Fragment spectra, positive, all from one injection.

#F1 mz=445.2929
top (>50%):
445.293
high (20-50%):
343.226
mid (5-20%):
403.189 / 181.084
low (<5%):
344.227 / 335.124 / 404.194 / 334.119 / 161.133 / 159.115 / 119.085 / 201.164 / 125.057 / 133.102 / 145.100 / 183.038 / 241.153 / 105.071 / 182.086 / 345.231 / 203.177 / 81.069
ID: Ion C25H42NaO5+, likely [M+Na]+ of C25H42O5; structure open. Class: Prenol lipids. tR 546 s.
Fragment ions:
119.085: C9H11+
125.057: C5H10NaO2+
161.133: C12H17+
181.084: C8H14NaO3+
201.164: C15H21+
445.293: C25H42NaO5+ precursor

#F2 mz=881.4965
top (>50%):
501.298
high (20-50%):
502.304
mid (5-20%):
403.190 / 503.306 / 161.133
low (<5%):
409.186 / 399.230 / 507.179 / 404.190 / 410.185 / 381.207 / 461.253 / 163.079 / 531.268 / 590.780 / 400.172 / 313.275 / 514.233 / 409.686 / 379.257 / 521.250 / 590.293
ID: No annotation. tR 527 s.

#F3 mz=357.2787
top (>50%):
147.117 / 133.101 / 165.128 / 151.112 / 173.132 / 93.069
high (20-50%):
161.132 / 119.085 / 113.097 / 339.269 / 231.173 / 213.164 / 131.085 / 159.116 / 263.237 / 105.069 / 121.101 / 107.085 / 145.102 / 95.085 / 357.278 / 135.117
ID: Ion formula C24H37O2+; adduct and structure open. tR 518 s.
Fragment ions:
93.069: C7H9+
95.085: C7H11+
105.069: C8H9+
107.085: C8H11+
113.097: C7H13O+
119.085: C9H11+
121.101: C9H13+
131.085: C10H11+
133.101: C10H13+
135.117: C10H15+
147.117: C11H15+
151.112: C10H15O+
159.116: C12H15+
161.132: C12H17+
165.128: C11H17O+
173.132: C13H17+
213.164: C16H21+
231.173: C16H23O+
263.237: C18H31O+
339.269: C24H35O+
357.278: C24H37O2+ precursor

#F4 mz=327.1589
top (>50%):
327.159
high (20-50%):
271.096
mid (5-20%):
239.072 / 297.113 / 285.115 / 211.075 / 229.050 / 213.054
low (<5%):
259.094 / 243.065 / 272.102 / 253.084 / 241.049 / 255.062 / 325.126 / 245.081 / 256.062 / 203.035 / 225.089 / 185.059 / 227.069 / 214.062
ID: Ion C20H23O4+, likely [M+H]+ of C20H22O4; structure open. tR 587 s.
Possible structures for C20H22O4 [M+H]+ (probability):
Dentatin, C=CC(C)(C)c1c2c(c(OC)c3ccc(=O)oc13)C=CC(C)(C)O2 29%
C=CC(C)(C)c1c(OC)c2c(c3ccc(=O)oc13)OC(C)(C)C=C2 17%
none of these 54%
Fragment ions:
185.059: C12H9O2+
203.035: C11H7O4+
211.075: C14H11O2+
213.054: C13H9O3+
214.062: C13H10O3+•
227.069: C14H11O3+
229.050: C13H9O4+
241.049: C14H9O4+
243.065: C14H11O4+
245.081: C14H13O4+
271.096: C16H15O4+
297.113: C18H17O4+
327.159: C20H23O4+ precursor

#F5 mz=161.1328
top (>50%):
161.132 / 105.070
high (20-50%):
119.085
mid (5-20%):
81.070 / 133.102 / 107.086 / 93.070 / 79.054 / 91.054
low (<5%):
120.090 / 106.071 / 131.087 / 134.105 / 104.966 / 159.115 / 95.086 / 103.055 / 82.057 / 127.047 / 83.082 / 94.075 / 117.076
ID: Ion formula C12H17+; adduct and structure open. tR 513 s.
Possible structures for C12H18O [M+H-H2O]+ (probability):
1-ethenyl-2-methyl-5-prop-1-en-2-ylcyclohex-2-en-1-ol, C=CC1(O)CC(C(=C)C)CC=C1C 6%
CC1(C)C2CC=C(C3(O)CC3)C1C2 6%
3-(6,6-dimethyl-2-bicyclo[3.1.1]hept-2-enyl)prop-2-en-1-ol, CC1(C)C2CC=C(C=CCO)C1C2 4%
4,7-dimethyl-2,3,4,4a,5,6-hexahydronaphthalen-2-ol, CC1=CC2=CC(O)CC(C)C2CC1 3%
none of these 81%
Fragment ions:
79.054: C6H7+
81.070: C6H9+
91.054: C7H7+
93.070: C7H9+
105.070: C8H9+
107.086: C8H11+
119.085: C9H11+
133.102: C10H13+
161.132: C12H17+ precursor

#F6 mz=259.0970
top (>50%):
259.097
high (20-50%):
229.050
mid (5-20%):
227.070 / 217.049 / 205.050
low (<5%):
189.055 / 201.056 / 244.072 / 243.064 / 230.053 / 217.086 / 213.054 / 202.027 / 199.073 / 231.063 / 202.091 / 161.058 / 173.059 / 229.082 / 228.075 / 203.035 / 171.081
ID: Ion C15H15O4+, likely [M+H]+ of C15H14O4; structure open. Class: Coumarins and derivatives. tR 578 s.
Possible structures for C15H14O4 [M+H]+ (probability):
Xanthoxyletin, COc1c2c(cc3oc(=O)ccc13)OC(C)(C)C=C2 24%
5-Methoxyseselin, COc1cc2c(c3oc(=O)ccc13)C=CC(C)(C)O2 7%
none of these 69%
Fragment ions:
171.081: C12H11O+
173.059: C11H9O2+
189.055: C11H9O3+
203.035: C11H7O4+
205.050: C11H9O4+
213.054: C13H9O3+
217.049: C12H9O4+
217.086: C13H13O3+
227.070: C14H11O3+
229.050: C13H9O4+
243.064: C14H11O4+
244.072: C14H12O4+•
259.097: C15H15O4+ precursor

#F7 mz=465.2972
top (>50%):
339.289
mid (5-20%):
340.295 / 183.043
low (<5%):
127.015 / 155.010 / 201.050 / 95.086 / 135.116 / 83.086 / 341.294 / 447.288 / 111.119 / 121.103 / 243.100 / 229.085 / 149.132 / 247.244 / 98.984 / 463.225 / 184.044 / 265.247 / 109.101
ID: Ion C23H46O7P+, likely [M+H]+ of C23H45O7P; structure open. Class: Glycerophospholipids. tR 532 s.
Possible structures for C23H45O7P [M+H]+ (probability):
CCCCCCCCC=CCCCCCCCC(=O)OCC(O)COP(=O)(O)OCC 48%
CCCCCCCCC=CCCCCCCCC(=O)OCC(O)COP(=O)(OC)OC 19%
none of these 33%
Fragment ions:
339.289: C21H39O3+

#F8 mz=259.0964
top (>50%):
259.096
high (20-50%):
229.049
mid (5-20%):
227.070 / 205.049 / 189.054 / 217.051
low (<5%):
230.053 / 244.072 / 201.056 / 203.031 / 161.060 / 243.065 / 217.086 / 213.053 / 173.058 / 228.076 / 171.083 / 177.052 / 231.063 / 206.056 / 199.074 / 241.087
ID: Ion formula C15H15O4+; adduct and structure open. Class: Coumarins and derivatives. tR 514 s.
Fragment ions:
161.060: C10H9O2+
189.054: C11H9O3+
201.056: C12H9O3+
205.049: C11H9O4+
217.051: C12H9O4+
217.086: C13H13O3+
227.070: C14H11O3+
229.049: C13H9O4+
243.065: C14H11O4+
244.072: C14H12O4+•
259.096: C15H15O4+ precursor

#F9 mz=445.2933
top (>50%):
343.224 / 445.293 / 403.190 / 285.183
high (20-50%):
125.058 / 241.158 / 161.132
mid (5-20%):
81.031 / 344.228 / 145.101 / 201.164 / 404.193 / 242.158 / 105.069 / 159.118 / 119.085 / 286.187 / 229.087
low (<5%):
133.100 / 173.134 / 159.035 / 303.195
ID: Ion C25H42NaO5+, likely [M+Na]+ of C25H42O5; structure open. Class: Prenol lipids. tR 513 s.
Fragment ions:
81.031: C3H6NaO+
105.069: C8H9+
119.085: C9H11+
125.058: C5H10NaO2+
145.101: C11H13+
159.118: C12H15+
161.132: C12H17+
201.164: C15H21+
241.158: C17H21O+
285.183: C17H26NaO2+
343.224: C20H32NaO3+
445.293: C25H42NaO5+ precursor

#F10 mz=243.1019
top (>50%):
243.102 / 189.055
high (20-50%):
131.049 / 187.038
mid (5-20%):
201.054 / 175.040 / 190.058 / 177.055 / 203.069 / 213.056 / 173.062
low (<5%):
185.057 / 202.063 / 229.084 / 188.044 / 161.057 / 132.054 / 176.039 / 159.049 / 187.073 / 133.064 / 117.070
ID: Ion formula C15H15O3+; adduct and structure open. Class: Coumarins and derivatives. tR 580 s.
Fragment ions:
117.070: C9H9+
131.049: C9H7O+
133.064: C9H9O+
175.040: C10H7O3+
177.055: C10H9O3+
187.038: C11H7O3+
189.055: C11H9O3+
201.054: C12H9O3+
213.056: C13H9O3+
243.102: C15H15O3+ precursor

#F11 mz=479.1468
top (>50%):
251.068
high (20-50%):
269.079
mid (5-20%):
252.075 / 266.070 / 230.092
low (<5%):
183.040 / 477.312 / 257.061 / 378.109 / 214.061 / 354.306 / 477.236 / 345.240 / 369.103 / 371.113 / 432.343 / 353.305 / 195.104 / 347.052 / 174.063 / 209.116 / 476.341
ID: Ion formula C28H24NaO6+; adduct and structure open. tR 597 s.
Fragment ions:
251.068: C14H12NaO3+
252.075: C14H13NaO3+•
269.079: C14H14NaO4+

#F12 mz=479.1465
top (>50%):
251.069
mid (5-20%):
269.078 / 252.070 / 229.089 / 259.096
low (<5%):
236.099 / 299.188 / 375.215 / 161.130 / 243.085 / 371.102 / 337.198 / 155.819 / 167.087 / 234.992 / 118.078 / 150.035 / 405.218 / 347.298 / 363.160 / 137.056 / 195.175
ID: Ion formula C28H24NaO6+; adduct and structure open. tR 544 s.
Fragment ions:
251.069: C16H11O3+
259.096: C15H15O4+
269.078: C14H14NaO4+

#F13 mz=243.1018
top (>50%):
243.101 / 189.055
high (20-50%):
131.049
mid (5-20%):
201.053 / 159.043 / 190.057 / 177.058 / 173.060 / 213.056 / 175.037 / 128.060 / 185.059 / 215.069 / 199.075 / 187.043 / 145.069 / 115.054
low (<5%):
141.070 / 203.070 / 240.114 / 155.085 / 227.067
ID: Ion formula C15H15O3+; adduct and structure open. Class: Coumarins and derivatives. tR 582 s.
Fragment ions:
115.054: C9H7+
131.049: C9H7O+
141.070: C11H9+
155.085: C12H11+
159.043: C10H7O2+
173.060: C11H9O2+
185.059: C12H9O2+
189.055: C11H9O3+
199.075: C13H11O2+
203.070: C12H11O3+
243.101: C15H15O3+ precursor

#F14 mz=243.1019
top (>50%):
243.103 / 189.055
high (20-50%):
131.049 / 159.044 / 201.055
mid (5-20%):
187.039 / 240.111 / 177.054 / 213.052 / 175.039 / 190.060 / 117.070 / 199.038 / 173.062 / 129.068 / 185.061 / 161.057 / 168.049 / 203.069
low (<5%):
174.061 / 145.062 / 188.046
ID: Ion formula C15H15O3+; adduct and structure open. Class: Coumarins and derivatives. tR 583 s.
Fragment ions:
117.070: C9H9+
131.049: C9H7O+
159.044: C10H7O2+
175.039: C10H7O3+
177.054: C10H9O3+
185.061: C12H9O2+
187.039: C11H7O3+
189.055: C11H9O3+
199.038: C12H7O3+
201.055: C12H9O3+
203.069: C12H11O3+
243.103: C15H15O3+ precursor

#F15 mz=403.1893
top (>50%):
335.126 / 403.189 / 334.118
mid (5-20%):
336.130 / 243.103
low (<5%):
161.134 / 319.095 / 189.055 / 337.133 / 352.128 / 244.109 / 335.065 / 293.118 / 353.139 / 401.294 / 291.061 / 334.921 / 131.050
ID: Ion C24H28NaO4+, likely [M+Na]+ of C24H28O4; structure open. tR 558 s.
Possible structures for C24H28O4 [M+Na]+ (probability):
Ponfolin, C=CC(C)(C)Oc1c2c(c(C(C)(C)C=C)c3oc(=O)ccc13)OC(C)(C)C=C2 26%
Clausarin, C=CC(C)(C)c1cc2c(O)c3c(c(C(C)(C)C=C)c2oc1=O)OC(C)(C)C=C3 4%
none of these 70%
Fragment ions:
243.103: C15H15O3+
334.118: C19H19NaO4+•
335.126: C19H20NaO4+
403.189: C24H28NaO4+ precursor

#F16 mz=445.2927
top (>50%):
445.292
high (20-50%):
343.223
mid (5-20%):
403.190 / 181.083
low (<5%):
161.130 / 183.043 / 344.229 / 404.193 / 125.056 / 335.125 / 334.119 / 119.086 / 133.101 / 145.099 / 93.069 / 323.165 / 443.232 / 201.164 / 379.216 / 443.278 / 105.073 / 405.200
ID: Ion C25H42NaO5+, likely [M+Na]+ of C25H42O5; structure open. Class: Prenol lipids. tR 545 s.
Fragment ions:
119.086: C9H11+
133.101: C10H13+
181.083: C8H14NaO3+
201.164: C15H21+
343.223: C20H32NaO3+
445.292: C25H42NaO5+ precursor

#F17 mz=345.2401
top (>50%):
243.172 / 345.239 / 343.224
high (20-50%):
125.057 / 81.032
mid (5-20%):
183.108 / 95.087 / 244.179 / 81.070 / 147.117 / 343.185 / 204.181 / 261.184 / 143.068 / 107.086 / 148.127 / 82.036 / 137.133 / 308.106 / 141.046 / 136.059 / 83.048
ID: Ion formula C20H34NaO3+; adduct and structure open. tR 531 s.
Possible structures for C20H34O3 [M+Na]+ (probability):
CC(C)CC(=O)OC1CC(C)(C)C2CCC3(C)CC12CCC3O 6%
CC(C)CC(=O)OC1CC2(C)OC(C)(C)C1CC1C(C)CCC12 6%
CC1=CCC2(C)CCC(O)(C(C)C)C2C(OC(=O)CC(C)C)C1 4%
none of these 84%
Fragment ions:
81.032: C3H6NaO+
81.070: C6H9+
107.086: C8H11+
125.057: C5H10NaO2+
137.133: C10H17+
143.068: C5H12NaO3+
147.117: C11H15+
243.172: C15H24NaO+
345.239: C20H34NaO3+ precursor

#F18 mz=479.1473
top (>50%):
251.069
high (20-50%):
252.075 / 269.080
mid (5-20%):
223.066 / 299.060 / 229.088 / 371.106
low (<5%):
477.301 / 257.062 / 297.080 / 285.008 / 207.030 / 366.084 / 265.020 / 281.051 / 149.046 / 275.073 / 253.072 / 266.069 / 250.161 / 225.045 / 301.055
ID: Ion formula C28H24NaO6+; adduct and structure open. tR 541 s.
Fragment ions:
269.080: C16H13O4+

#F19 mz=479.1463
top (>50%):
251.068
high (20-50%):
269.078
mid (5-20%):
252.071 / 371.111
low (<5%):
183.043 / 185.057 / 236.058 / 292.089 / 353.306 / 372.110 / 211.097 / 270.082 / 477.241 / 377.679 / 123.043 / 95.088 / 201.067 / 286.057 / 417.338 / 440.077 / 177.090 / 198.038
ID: Ion formula C28H24NaO6+; adduct and structure open. Class: Coumarins and derivatives. tR 600 s.
Fragment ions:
251.068: C14H12NaO3+
269.078: C14H14NaO4+

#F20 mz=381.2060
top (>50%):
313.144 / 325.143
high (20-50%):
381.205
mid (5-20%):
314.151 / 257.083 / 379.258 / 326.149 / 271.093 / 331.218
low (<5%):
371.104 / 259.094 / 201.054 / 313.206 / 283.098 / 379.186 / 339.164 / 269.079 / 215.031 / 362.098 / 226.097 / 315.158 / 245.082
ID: Ion C24H29O4+, likely [M+H]+ of C24H28O4; structure open. tR 598 s.
Fragment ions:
201.054: C12H9O3+
313.144: C19H21O4+
314.151: C19H22O4+•
325.143: C20H21O4+
381.205: C24H29O4+ precursor

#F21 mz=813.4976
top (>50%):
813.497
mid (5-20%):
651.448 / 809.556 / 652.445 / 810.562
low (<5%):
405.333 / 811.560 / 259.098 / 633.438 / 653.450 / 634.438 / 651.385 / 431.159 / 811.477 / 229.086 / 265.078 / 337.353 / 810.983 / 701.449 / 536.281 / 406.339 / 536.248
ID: Unknown. tR 556 s.

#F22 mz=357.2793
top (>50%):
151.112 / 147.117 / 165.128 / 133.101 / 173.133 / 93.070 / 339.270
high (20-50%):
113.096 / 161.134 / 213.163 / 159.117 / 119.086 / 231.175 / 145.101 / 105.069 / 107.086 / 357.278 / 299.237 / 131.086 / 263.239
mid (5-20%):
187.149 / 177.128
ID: Ion formula C24H37O2+; adduct and structure open. tR 517 s.
Fragment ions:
93.070: C7H9+
105.069: C8H9+
107.086: C8H11+
113.096: C7H13O+
119.086: C9H11+
131.086: C10H11+
133.101: C10H13+
145.101: C11H13+
147.117: C11H15+
151.112: C10H15O+
159.117: C12H15+
165.128: C11H17O+
173.133: C13H17+
177.128: C12H17O+
187.149: C14H19+
213.163: C16H21+
231.175: C16H23O+
299.237: C21H31O+
339.270: C24H35O+
357.278: C24H37O2+ precursor

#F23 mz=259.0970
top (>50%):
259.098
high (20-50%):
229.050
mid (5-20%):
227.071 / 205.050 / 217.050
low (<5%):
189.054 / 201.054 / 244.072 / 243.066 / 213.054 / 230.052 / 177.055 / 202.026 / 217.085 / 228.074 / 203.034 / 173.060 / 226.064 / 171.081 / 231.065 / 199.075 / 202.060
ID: Ion formula C15H15O4+; adduct and structure open. Class: Coumarins and derivatives. tR 546 s.
Fragment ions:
173.060: C11H9O2+
177.055: C10H9O3+
189.054: C11H9O3+
199.075: C13H11O2+
201.054: C12H9O3+
203.034: C11H7O4+
205.050: C11H9O4+
213.054: C13H9O3+
217.050: C12H9O4+
217.085: C13H13O3+
227.071: C14H11O3+
229.050: C13H9O4+
231.065: C13H11O4+
243.066: C14H11O4+
244.072: C14H12O4+•
259.098: C15H15O4+ precursor

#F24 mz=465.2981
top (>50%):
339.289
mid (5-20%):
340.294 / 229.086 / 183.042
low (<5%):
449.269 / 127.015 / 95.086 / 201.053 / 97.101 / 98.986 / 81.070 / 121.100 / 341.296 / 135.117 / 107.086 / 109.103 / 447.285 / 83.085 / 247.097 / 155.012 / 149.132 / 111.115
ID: Ion C23H46O7P+, likely [M+H]+ of C23H45O7P; structure open. Class: Glycerophospholipids. tR 533 s.
Possible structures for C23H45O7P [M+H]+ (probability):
CCCCCCCCC=CCCCCCCCC(=O)OCC(O)COP(=O)(O)OCC 48%
CCCCCCCCC=CCCCCCCCC(=O)OCC(O)COP(=O)(OC)OC 19%
none of these 33%
Fragment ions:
95.086: C7H11+
127.015: C2H8O4P+
183.042: C5H12O5P+
339.289: C21H39O3+
449.269: C22H42O7P+

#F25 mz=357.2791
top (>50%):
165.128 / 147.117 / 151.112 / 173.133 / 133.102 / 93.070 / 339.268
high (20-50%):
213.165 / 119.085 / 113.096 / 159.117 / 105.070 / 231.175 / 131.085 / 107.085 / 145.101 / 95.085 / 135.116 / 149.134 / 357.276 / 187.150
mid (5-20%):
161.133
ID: Ion formula C24H37O2+; adduct and structure open. tR 517 s.
Fragment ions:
93.070: C7H9+
95.085: C7H11+
105.070: C8H9+
107.085: C8H11+
113.096: C7H13O+
119.085: C9H11+
131.085: C10H11+
133.102: C10H13+
135.116: C10H15+
145.101: C11H13+
147.117: C11H15+
151.112: C10H15O+
159.117: C12H15+
161.133: C12H17+
165.128: C11H17O+
173.133: C13H17+
213.165: C16H21+
231.175: C16H23O+
339.268: C24H35O+
357.276: C24H37O2+ precursor

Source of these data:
Organism: Citrus sinensis
Acquired on: maXis 4G
Preparation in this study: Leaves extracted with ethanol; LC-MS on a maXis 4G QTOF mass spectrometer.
Run details: material: leaf; method: maXis 4G LC-MS; extract: ethanol
Data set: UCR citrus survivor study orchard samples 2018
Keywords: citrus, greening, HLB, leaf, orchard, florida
